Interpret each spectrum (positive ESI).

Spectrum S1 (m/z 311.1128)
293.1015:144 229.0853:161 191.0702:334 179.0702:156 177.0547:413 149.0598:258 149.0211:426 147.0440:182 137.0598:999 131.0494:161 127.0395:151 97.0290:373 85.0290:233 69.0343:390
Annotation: The ion is C15H19O7+. Energy setting: 27.5.
Peaks:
191.0702 C11H11O3+
179.0702 C10H11O3+
177.0547 C10H9O3+
149.0598 C9H9O2+
147.0440 C9H7O2+
137.0598 C8H9O2+
131.0494 C9H7O+
127.0395 C6H7O3+
97.0290 C5H5O2+
85.0290 C4H5O2+
69.0343 C4H5O+

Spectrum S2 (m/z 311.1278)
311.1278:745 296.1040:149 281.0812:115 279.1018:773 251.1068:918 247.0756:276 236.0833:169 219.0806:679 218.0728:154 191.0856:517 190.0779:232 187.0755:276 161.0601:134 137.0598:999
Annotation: The ion is C19H19O4+. Energy setting: 27.5.
Peaks:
311.1278 C19H19O4+ precursor
281.0812 C17H13O4+
279.1018 C18H15O3+
251.1068 C17H15O2+
247.0756 C17H11O2+
236.0833 C16H12O2+•
219.0806 C16H11O+
218.0728 C16H10O+•
191.0856 C15H11+
190.0779 C15H10+•
187.0755 C12H11O2+
161.0601 C10H9O2+
137.0598 C8H9O2+

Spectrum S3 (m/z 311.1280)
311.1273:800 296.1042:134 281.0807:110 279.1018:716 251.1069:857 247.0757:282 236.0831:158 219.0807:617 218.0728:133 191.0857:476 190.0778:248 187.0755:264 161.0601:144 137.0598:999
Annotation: The ion is C19H19O4+. Energy setting: 27.5.
Peaks:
311.1273 C19H19O4+ precursor
296.1042 C18H16O4+•
281.0807 C17H13O4+
279.1018 C18H15O3+
251.1069 C17H15O2+
247.0757 C17H11O2+
236.0831 C16H12O2+•
219.0807 C16H11O+
218.0728 C16H10O+•
191.0857 C15H11+
190.0778 C15H10+•
187.0755 C12H11O2+
161.0601 C10H9O2+
137.0598 C8H9O2+

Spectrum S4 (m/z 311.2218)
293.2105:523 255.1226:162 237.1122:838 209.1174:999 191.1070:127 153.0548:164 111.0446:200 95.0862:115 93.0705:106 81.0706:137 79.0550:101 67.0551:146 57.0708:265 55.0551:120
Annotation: The ion is C18H31O4+. Energy setting: 27.5.
Peaks:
209.1174 C12H17O3+
153.0548 C8H9O3+
111.0446 C6H7O2+
95.0862 C7H11+
93.0705 C7H9+
81.0706 C6H9+
79.0550 C6H7+
67.0551 C5H7+
57.0708 C4H9+
55.0551 C4H7+

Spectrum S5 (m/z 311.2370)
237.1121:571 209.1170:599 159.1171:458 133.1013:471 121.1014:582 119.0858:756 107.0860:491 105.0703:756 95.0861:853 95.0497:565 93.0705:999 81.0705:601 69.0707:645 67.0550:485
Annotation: The ion is C22H31O+. Energy setting: 27.5.
Peaks:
159.1171 C12H15+
133.1013 C10H13+
121.1014 C9H13+
119.0858 C9H11+
107.0860 C8H11+
105.0703 C8H9+
95.0861 C7H11+
95.0497 C6H7O+
93.0705 C7H9+
81.0705 C6H9+
69.0707 C5H9+
67.0550 C5H7+
Possible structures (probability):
0.07 Desogestrel, C#CC1(O)CCC2C3CCC4=CCCCC4C3C(=C)CC21CC as [M+H]+
0.07 CC(C=CC=C(C)C1=CC2=C(C)CCCC2(C)CCC1)=CC=O as [M+H]+
0.06 CC(C=CC=C(C)C1=CC2=C(CCC1)CCCC2(C)C)=CC=O as [M+H]+
0.04 CC12Cc3cocc3CC1CCC1C2CCC2(C)C1CCC2(C)O as [M+H-H2O]+
0.76 none of these

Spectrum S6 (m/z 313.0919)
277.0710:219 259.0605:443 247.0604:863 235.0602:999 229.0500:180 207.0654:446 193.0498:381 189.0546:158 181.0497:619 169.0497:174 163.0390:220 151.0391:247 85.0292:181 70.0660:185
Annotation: Formula C14H16O8 ([M+H]+), rings plus double bonds: 7. No structure assigned. Energy setting: 27.5.
Peaks:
277.0710 C14H13O6+
259.0605 C14H11O5+
247.0604 C13H11O5+
235.0602 C12H11O5+
229.0500 C13H9O4+
207.0654 C11H11O4+
193.0498 C10H9O4+
189.0546 C11H9O3+
181.0497 C9H9O4+
169.0497 C8H9O4+
163.0390 C9H7O3+
151.0391 C8H7O3+
85.0292 C4H5O2+

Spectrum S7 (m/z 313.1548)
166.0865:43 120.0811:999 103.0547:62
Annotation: [M+H]+ of C18H20N2O3: Phe-Phe, NC(Cc1ccccc1)C(=O)NC(Cc1ccccc1)C(=O)O, or an isomer much like it. Class: Carboxylic acids and derivatives. Energy setting: 27.5.
Peaks:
166.0865 C9H12NO2+
120.0811 C8H10N+
103.0547 C8H7+
Possible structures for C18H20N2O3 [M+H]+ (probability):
0.96 Phe-Phe, NC(Cc1ccccc1)C(=O)NC(Cc1ccccc1)C(=O)O
0.04 none of these

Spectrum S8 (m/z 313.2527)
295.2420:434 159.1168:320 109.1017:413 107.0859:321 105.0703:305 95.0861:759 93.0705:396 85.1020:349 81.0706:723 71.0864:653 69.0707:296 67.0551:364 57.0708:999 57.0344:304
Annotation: The ion is C22H33O+. Energy setting: 27.5.
Peaks:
295.2420 C22H31+
159.1168 C12H15+
109.1017 C8H13+
107.0859 C8H11+
105.0703 C8H9+
95.0861 C7H11+
93.0705 C7H9+
85.1020 C6H13+
81.0706 C6H9+
71.0864 C5H11+
69.0707 C5H9+
67.0551 C5H7+
57.0708 C4H9+
57.0344 C3H5O+

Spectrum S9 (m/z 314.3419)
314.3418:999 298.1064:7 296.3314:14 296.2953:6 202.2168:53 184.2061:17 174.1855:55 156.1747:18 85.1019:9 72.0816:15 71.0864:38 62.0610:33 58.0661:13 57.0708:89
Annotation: Likely formula C20H43NO ([M+H]+, ion C20H44NO+). Class: Organonitrogen compounds. Energy setting: 27.5.
Peaks:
314.3418 C20H44NO+ precursor
296.3314 C20H42N+
202.2168 C12H28NO+
184.2061 C12H26N+
174.1855 C10H24NO+
156.1747 C10H22N+
85.1019 C6H13+
72.0816 C4H10N+
71.0864 C5H11+
62.0610 C2H8NO+
58.0661 C3H8N+
57.0708 C4H9+
Possible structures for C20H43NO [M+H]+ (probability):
0.44 2-[decyl(octyl)amino]ethanol, CCCCCCCCCCN(CCO)CCCCCCCC
0.56 none of these

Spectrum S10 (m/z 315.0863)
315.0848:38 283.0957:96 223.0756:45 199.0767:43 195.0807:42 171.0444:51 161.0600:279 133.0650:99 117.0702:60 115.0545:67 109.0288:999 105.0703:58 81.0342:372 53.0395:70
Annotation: The ion is C17H15O6+. Energy setting: 27.5.
Peaks:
315.0848 C17H15O6+ precursor
223.0756 C15H11O2+
199.0767 C13H11O2+
195.0807 C14H11O+
171.0444 C11H7O2+
161.0600 C10H9O2+
133.0650 C9H9O+
117.0702 C9H9+
115.0545 C9H7+
109.0288 C6H5O2+
105.0703 C8H9+
81.0342 C5H5O+
53.0395 C4H5+

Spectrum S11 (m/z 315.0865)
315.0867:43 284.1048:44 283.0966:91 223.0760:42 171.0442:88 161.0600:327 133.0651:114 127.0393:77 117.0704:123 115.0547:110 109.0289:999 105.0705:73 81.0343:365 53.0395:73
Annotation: The ion is C17H15O6+. Energy setting: 27.5.
Peaks:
315.0867 C17H15O6+ precursor
223.0760 C15H11O2+
171.0442 C11H7O2+
161.0600 C10H9O2+
133.0651 C9H9O+
127.0393 C6H7O3+
117.0704 C9H9+
115.0547 C9H7+
109.0289 C6H5O2+
105.0705 C8H9+
81.0343 C5H5O+
53.0395 C4H5+

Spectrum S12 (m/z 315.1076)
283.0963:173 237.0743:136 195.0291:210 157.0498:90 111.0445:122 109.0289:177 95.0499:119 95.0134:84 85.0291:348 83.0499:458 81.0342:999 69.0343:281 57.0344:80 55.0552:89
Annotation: The ion is C14H19O8+. Energy setting: 27.5.
Peaks:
195.0291 C9H7O5+
157.0498 C7H9O4+
111.0445 C6H7O2+
109.0289 C6H5O2+
95.0499 C6H7O+
95.0134 C5H3O2+
85.0291 C4H5O2+
83.0499 C5H7O+
81.0342 C5H5O+
69.0343 C4H5O+
57.0344 C3H5O+
55.0552 C4H7+

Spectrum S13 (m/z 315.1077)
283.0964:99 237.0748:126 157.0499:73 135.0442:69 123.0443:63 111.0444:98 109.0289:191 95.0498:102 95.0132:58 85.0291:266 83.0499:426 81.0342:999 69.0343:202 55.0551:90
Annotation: The ion is C14H19O8+. Energy setting: 27.5.
Peaks:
157.0499 C7H9O4+
135.0442 C8H7O2+
123.0443 C7H7O2+
111.0444 C6H7O2+
109.0289 C6H5O2+
95.0498 C6H7O+
95.0132 C5H3O2+
85.0291 C4H5O2+
83.0499 C5H7O+
81.0342 C5H5O+
69.0343 C4H5O+
55.0551 C4H7+

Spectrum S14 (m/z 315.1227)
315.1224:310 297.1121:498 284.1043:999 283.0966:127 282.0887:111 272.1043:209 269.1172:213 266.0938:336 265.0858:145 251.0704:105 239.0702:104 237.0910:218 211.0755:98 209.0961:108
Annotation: Likely formula C18H18O5 ([M+H]+, ion C18H19O5+). Energy setting: 27.5.
Peaks:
315.1224 C18H19O5+ precursor
297.1121 C18H17O4+
284.1043 C17H16O4+•
283.0966 C17H15O4+
282.0887 C17H14O4+•
272.1043 C16H16O4+•
269.1172 C17H17O3+
266.0938 C17H14O3+•
265.0858 C17H13O3+
251.0704 C16H11O3+
239.0702 C15H11O3+
237.0910 C16H13O2+
211.0755 C14H11O2+
209.0961 C15H13O+

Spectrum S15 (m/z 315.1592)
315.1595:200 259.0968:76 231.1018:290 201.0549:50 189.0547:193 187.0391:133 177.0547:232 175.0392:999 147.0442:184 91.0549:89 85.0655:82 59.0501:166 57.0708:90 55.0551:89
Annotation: Likely formula C19H22O4 ([M+H]+, ion C19H23O4+). Class: Coumarins and derivatives. Energy setting: 27.5.
Peaks:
315.1595 C19H23O4+ precursor
259.0968 C15H15O4+
231.1018 C14H15O3+
201.0549 C12H9O3+
189.0547 C11H9O3+
187.0391 C11H7O3+
177.0547 C10H9O3+
175.0392 C10H7O3+
147.0442 C9H7O2+
91.0549 C7H7+
85.0655 C5H9O+
59.0501 C3H7O+
57.0708 C4H9+
55.0551 C4H7+
Possible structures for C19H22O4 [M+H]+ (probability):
0.19 CC(C)=CCc1c(OCC2OC2(C)C)ccc2ccc(=O)oc12
0.81 none of these

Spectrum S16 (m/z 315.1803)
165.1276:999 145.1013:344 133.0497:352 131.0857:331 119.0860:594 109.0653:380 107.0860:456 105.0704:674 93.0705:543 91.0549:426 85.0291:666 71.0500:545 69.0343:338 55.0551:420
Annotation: The ion is C16H27O6+. Energy setting: 27.5.
Peaks:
165.1276 C11H17O+
145.1013 C11H13+
133.0497 C5H9O4+
131.0857 C10H11+
119.0860 C9H11+
109.0653 C7H9O+
107.0860 C8H11+
105.0704 C8H9+
93.0705 C7H9+
91.0549 C7H7+
85.0291 C4H5O2+
71.0500 C4H7O+
69.0343 C4H5O+
55.0551 C4H7+

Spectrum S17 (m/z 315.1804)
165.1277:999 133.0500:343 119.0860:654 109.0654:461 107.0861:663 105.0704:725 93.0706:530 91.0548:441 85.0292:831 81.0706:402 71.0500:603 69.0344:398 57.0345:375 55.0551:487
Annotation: The ion is C16H27O6+. Energy setting: 27.5.
Peaks:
165.1277 C11H17O+
133.0500 C5H9O4+
119.0860 C9H11+
109.0654 C7H9O+
107.0861 C8H11+
105.0704 C8H9+
93.0706 C7H9+
91.0548 C7H7+
85.0292 C4H5O2+
81.0706 C6H9+
71.0500 C4H7O+
69.0344 C4H5O+
57.0345 C3H5O+
55.0551 C4H7+

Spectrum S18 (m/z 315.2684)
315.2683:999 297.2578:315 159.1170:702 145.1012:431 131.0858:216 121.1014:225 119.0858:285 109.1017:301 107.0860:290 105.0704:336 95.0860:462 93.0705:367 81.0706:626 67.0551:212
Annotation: The ion is C22H35O+. Class: Steroids and steroid derivatives. Energy setting: 27.5.
Peaks:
315.2683 C22H35O+ precursor
297.2578 C22H33+
159.1170 C12H15+
145.1012 C11H13+
131.0858 C10H11+
121.1014 C9H13+
119.0858 C9H11+
109.1017 C8H13+
107.0860 C8H11+
105.0704 C8H9+
95.0860 C7H11+
93.0705 C7H9+
81.0706 C6H9+
67.0551 C5H7+
Possible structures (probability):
0.22 Ganaxolone, CC(=O)C1CCC2C3CCC4CC(C)(O)CCC4(C)C3CCC12C as [M+H-H2O]+
0.19 CC(=O)C1CCC2C3CC=C4CC(C)CCC4(C)C3CCC12C as [M+H]+
0.07 CC(=O)C1CCC2C1(C)CCC1C3(C)CCC(O)CC3CCC12C as [M+H-H2O]+
0.07 CC=C1CCC2C3CCC4CC(C)(O)CCC4(C)C3CC(O)C12C as [M+H-H2O]+
0.07 CC(CO)C1CCC2C3CC=C4CC(O)CCC4(C)C3CCC12C as [M+H-H2O]+
0.38 none of these

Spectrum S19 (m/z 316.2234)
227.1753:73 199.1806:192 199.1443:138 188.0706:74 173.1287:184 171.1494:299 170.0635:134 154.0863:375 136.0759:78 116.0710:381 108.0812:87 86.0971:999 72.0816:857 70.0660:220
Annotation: Likely formula C15H29N3O4 ([M+H]+, ion C15H30N3O4+). Energy setting: 27.5.
Peaks:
227.1753 C12H23N2O2+
199.1806 C11H23N2O+
199.1443 C10H19N2O2+
173.1287 C8H17N2O2+
171.1494 C9H19N2O+
154.0863 C8H12NO2+
136.0759 C8H10NO+
116.0710 C5H10NO2+
108.0812 C7H10N+
86.0971 C5H12N+
72.0816 C4H10N+
70.0660 C4H8N+

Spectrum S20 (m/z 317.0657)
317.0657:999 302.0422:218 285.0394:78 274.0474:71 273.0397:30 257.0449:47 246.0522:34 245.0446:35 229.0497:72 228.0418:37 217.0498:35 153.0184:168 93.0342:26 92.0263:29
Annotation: The ion is C16H13O7+. Class: Flavonoids. Energy setting: 27.5.
Peaks:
317.0657 C16H13O7+ precursor
302.0422 C15H10O7+•
285.0394 C15H9O6+
274.0474 C14H10O6+•
273.0397 C14H9O6+
257.0449 C14H9O5+
246.0522 C13H10O5+•
245.0446 C13H9O5+
229.0497 C13H9O4+
228.0418 C13H8O4+•
217.0498 C12H9O4+
153.0184 C7H5O4+
93.0342 C6H5O+
92.0263 C6H4O+•

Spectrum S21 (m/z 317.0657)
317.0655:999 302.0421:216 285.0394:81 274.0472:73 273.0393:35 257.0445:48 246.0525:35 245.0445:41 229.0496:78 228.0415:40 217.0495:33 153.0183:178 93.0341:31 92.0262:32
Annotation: The ion is C16H13O7+. Class: Flavonoids. Energy setting: 27.5.
Peaks:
317.0655 C16H13O7+ precursor
302.0421 C15H10O7+•
285.0394 C15H9O6+
274.0472 C14H10O6+•
273.0393 C14H9O6+
257.0445 C14H9O5+
246.0525 C13H10O5+•
245.0445 C13H9O5+
229.0496 C13H9O4+
228.0415 C13H8O4+•
217.0495 C12H9O4+
153.0183 C7H5O4+
93.0341 C6H5O+
92.0262 C6H4O+•

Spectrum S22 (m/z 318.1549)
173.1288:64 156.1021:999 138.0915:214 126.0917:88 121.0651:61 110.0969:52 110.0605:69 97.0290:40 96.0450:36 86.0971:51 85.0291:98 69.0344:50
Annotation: Likely formula C14H23NO7 ([M+H]+, ion C14H24NO7+). Energy setting: 27.5.
Peaks:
156.1021 C8H14NO2+
138.0915 C8H12NO+
126.0917 C7H12NO+
121.0651 C8H9O+
110.0969 C7H12N+
110.0605 C6H8NO+
97.0290 C5H5O2+
86.0971 C5H12N+
85.0291 C4H5O2+
69.0344 C4H5O+

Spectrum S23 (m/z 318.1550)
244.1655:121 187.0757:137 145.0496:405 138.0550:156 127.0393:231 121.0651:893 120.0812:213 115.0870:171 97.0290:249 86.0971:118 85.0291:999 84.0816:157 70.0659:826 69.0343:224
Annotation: The ion is C14H24NO7+. Energy setting: 27.5.
Peaks:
187.0757 C12H11O2+
145.0496 C6H9O4+
127.0393 C6H7O3+
121.0651 C8H9O+
97.0290 C5H5O2+
85.0291 C4H5O2+
69.0343 C4H5O+

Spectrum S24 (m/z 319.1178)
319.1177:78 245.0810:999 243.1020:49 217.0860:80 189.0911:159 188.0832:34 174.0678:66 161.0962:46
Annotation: Likely formula C17H18O6 ([M+H]+, ion C17H19O6+). Energy setting: 27.5.
Peaks:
319.1177 C17H19O6+ precursor
245.0810 C14H13O4+
243.1020 C15H15O3+
217.0860 C13H13O3+
189.0911 C12H13O2+
161.0962 C11H13O+

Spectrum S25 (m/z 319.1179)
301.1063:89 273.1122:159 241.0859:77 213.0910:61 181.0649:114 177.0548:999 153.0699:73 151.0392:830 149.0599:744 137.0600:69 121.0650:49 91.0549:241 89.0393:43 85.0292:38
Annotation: Likely formula C17H18O6 ([M+H]+, ion C17H19O6+). Energy setting: 27.5.
Peaks:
273.1122 C16H17O4+
241.0859 C15H13O3+
213.0910 C14H13O2+
181.0649 C13H9O+
177.0548 C10H9O3+
153.0699 C12H9+
151.0392 C8H7O3+
149.0599 C9H9O2+
137.0600 C8H9O2+
121.0650 C8H9O+
91.0549 C7H7+
89.0393 C7H5+
Possible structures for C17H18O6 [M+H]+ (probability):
0.41 COc1cc(C(=O)C(CO)c2ccc(O)c(OC)c2)ccc1O
0.18 Erone, COc1cc(C(=O)C(CO)Oc2ccccc2OC)ccc1O
0.07 COc1ccc(C(=O)C(O)Cc2ccc(O)c(OC)c2)c(O)c1
0.04 COc1ccc(O)c(C(=O)C(CO)c2ccc(OC)c(O)c2)c1
0.30 none of these

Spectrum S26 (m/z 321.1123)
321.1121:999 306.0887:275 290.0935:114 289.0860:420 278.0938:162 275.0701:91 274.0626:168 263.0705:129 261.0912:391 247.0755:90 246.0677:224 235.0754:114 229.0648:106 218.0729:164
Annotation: The ion is C20H17O4+. Energy setting: 27.5.
Peaks:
321.1121 C20H17O4+ precursor
306.0887 C19H14O4+•
289.0860 C19H13O3+
278.0938 C18H14O3+•
275.0701 C18H11O3+
274.0626 C18H10O3+•
263.0705 C17H11O3+
261.0912 C18H13O2+
247.0755 C17H11O2+
246.0677 C17H10O2+•
235.0754 C16H11O2+
229.0648 C17H9O+
218.0729 C16H10O+•

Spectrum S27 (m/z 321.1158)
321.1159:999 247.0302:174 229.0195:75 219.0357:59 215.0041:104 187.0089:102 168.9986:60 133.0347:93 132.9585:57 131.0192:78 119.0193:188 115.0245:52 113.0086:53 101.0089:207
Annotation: Unknown. Energy setting: 27.5.

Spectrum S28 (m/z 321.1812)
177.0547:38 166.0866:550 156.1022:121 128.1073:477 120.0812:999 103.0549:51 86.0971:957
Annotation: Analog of Phe-C6:0 (CCCCCC(=O)NC(Cc1ccccc1)C(=O)O); mass difference +57.0215, +C2H3NO. Ion C17H25N2O4+, neutral C17H24N2O4. The formula is firmer than the structure. Energy setting: 27.5.
Peaks:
166.0866 C9H12NO2+
156.1022 C8H14NO2+
128.1073 C7H14NO+
120.0812 C8H10N+
86.0971 C5H12N+

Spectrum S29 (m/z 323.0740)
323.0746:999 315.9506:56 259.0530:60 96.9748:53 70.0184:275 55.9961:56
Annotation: Not annotated. Energy setting: 27.5.

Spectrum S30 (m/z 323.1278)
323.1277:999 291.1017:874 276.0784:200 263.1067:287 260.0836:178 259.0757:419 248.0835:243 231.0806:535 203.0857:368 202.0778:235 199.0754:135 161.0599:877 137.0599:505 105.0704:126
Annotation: The ion is C20H19O4+. Energy setting: 27.5.
Peaks:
323.1277 C20H19O4+ precursor
291.1017 C19H15O3+
276.0784 C18H12O3+•
263.1067 C18H15O2+
260.0836 C18H12O2+•
259.0757 C18H11O2+
248.0835 C17H12O2+•
231.0806 C17H11O+
203.0857 C16H11+
202.0778 C16H10+•
199.0754 C13H11O2+
161.0599 C10H9O2+
137.0599 C8H9O2+
105.0704 C8H9+

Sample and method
Study organism: Arundina graminifolia
MS platform: Q Exactive
Title: Reference metabolome of Arundina graminifolia, several tissues, redundant spectra removed
